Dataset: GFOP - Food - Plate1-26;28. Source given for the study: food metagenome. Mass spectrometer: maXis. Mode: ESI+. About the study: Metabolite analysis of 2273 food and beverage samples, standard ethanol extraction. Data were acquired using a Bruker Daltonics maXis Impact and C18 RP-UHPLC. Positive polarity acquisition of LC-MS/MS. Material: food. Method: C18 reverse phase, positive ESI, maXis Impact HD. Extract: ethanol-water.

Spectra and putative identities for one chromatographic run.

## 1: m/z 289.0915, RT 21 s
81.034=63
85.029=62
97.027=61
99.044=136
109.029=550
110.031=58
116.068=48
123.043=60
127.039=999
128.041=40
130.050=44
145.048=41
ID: Ion formula C12H17O8+; adduct and structure open.

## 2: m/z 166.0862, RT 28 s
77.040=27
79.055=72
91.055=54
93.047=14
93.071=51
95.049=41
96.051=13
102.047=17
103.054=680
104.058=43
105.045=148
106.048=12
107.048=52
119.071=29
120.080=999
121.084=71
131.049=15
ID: Putatively Phenylalanine (C9H11NO2, [M+H]+): NC(Cc1ccccc1)C(=O)O No standard was run, so an isomer is possible.

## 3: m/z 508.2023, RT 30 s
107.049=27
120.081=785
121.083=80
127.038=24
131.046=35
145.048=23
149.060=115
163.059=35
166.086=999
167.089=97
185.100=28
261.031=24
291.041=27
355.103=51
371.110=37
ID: No annotation.

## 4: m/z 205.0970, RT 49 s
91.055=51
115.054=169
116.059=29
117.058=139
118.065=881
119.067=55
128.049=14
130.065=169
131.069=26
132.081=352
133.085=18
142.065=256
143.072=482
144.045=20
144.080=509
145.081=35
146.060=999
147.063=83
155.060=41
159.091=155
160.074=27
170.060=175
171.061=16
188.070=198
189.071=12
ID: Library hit: Tryptophan; C11H12N2O2; [M+H]+; NC(Cc1c[nH]c2ccccc12)C(=O)O.

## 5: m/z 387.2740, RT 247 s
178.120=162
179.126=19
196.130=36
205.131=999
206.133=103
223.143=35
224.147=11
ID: Ion formula C20H36N4NaO2+; adduct and structure open.

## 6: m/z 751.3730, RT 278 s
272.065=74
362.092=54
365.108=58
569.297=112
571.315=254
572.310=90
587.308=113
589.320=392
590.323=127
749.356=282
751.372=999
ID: No confident match or formula.

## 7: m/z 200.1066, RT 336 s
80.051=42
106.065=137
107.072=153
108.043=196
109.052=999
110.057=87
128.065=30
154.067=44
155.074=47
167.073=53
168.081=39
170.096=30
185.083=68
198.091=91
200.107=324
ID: Ion C13H14NO+, likely [M+H]+ of C13H13NO; structure open.

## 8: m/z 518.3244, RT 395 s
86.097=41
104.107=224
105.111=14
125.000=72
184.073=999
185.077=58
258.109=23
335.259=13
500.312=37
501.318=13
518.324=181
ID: [M+H]+ of LPC 18:3, C26H48NO7P (rule-based lipid annotation). The chain is known only by its carbons and double bonds.

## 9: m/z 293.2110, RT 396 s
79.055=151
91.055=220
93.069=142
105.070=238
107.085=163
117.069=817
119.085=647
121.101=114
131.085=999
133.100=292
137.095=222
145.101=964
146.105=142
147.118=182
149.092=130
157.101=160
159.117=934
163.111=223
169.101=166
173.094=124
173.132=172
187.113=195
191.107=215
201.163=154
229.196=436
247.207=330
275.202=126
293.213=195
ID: Ion formula C18H29O3+; adduct and structure open.

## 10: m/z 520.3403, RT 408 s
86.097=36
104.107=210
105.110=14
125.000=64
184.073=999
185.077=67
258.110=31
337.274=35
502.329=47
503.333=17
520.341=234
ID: Fragments are those of a lysophosphatidylcholine. Mass fits LPC 18:2, C26H50NO7P, as [M+H]+.

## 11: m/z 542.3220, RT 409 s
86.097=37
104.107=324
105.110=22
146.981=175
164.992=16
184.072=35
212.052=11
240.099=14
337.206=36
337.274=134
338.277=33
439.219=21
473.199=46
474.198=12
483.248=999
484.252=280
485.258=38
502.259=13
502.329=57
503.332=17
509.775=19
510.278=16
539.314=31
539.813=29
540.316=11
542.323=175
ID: Ion C26H50NNaO7P+, likely [M+Na]+ of C26H50NO7P; structure open.

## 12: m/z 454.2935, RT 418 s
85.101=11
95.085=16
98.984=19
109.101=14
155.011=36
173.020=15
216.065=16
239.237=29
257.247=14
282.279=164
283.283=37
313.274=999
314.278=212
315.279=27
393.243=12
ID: Lipid: LPE 16:0 (C21H44NO7P, [M+H]+). Branching and the place of the chain on the backbone are not determined.

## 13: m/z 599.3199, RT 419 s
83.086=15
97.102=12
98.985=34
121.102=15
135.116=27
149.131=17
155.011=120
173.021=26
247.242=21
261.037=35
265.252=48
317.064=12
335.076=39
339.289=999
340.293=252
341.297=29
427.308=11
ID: Ion C27H52O12P+, likely [M+H]+ of C27H51O12P; structure open. Likely class: Glycerophospholipids.

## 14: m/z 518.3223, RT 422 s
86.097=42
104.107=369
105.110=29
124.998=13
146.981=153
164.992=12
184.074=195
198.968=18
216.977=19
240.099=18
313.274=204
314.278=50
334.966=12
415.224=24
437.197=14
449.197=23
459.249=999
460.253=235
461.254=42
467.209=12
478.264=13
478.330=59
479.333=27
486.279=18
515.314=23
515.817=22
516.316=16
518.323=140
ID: Tentative: LPC 16:0 (C24H50NO7P, [M+Na]+).

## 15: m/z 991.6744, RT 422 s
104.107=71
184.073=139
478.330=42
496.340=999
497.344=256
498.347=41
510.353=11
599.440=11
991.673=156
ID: Ion formula C48H101N2O14P2+; adduct and structure open.

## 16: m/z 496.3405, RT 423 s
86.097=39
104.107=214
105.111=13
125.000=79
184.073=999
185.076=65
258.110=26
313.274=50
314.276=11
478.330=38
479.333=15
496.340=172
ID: lysophosphatidylcholine; LPC 16:0; C24H50NO7P; [M+H]+.

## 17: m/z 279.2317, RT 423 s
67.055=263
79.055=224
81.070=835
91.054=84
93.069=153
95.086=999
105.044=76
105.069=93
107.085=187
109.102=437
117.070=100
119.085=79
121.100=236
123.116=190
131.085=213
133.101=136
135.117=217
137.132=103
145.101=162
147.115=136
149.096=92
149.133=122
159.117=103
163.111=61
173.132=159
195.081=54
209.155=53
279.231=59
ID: Ion formula C18H31O2+; adduct and structure open.

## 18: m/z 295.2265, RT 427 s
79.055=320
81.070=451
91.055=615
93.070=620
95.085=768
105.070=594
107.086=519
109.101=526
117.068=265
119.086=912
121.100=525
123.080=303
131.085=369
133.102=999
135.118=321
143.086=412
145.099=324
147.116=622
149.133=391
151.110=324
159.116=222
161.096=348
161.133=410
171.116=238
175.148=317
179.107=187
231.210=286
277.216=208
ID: Ion formula C18H31O3+; adduct and structure open.

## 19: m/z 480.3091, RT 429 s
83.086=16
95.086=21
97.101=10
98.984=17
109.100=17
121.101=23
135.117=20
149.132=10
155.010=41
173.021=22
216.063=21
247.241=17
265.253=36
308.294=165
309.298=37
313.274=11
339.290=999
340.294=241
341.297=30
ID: Fragments are those of a lysophosphatidylethanolamine. Mass fits LPE 18:1, C23H46NO7P, as [M+H]+.

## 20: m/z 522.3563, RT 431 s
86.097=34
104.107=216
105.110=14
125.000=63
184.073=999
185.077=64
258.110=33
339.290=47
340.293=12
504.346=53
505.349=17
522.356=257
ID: lysophosphatidylcholine; LPC 18:1; C26H52NO7P; [M+H]+. Double-bond position and branching are not determined.

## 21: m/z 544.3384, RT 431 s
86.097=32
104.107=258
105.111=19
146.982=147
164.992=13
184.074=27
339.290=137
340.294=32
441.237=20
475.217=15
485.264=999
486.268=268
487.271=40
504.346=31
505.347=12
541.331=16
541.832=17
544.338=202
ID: Ion C26H52NNaO7P+, likely [M+Na]+ of C26H52NO7P; structure open.

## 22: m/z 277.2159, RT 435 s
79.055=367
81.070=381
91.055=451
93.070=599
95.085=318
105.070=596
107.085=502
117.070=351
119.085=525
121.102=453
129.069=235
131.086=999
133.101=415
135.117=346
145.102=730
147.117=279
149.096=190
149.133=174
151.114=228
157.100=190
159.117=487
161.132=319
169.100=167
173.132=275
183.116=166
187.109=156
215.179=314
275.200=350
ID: Ion formula C18H29O2+; adduct and structure open.
